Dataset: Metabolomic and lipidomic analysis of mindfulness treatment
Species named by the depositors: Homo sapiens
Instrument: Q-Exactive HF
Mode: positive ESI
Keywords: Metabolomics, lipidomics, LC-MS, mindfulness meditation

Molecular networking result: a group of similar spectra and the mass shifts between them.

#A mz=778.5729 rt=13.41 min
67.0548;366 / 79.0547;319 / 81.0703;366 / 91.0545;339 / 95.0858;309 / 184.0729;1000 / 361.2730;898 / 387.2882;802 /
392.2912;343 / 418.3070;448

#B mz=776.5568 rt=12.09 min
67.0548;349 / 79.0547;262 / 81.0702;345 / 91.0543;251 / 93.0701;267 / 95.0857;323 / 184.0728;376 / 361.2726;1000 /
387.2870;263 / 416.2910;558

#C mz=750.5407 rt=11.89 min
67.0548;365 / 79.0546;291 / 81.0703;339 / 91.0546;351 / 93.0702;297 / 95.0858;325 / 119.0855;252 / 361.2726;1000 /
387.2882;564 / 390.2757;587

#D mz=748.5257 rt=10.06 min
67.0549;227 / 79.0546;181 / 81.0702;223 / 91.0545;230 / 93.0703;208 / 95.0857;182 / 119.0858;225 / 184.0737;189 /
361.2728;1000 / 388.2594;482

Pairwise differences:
B vs C: delta m/z 26.0161, +C2H2
A vs C: delta m/z 28.0322, +C2H4
B vs D: delta m/z 28.0311, +C2H4

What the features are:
C: Assigned ions: 390.2757 C20H41NO4P+, 387.2882 C25H39O3+, 361.2726 C23H37O3+. Lipid PE O-38:6 (C43H76NO7P, [M+H]+); chains and positions are not fixed. Estimated probability 0.96.
B: Peaks explained: 361.2726 C23H37O3+, 184.0728 C5H15NO4P+, 81.0702 C6H9+, 67.0548 C5H7+. Composition C45H79NO7P+; not identified further. Likely class: Glycerophospholipids. Estimated probability 0.97.
A: Composition C45H81NO7P+; not identified further. Likely class: Glycerophospholipids.
D: Main product ions: 361.2728 C23H37O3+, 119.0858 C9H11+, 93.0703 C7H9+, 91.0545 C7H7+, 81.0702 C6H9+, 67.0549 C5H7+. Composition C43H75NO7P+; not identified further. Estimated probability 0.99.
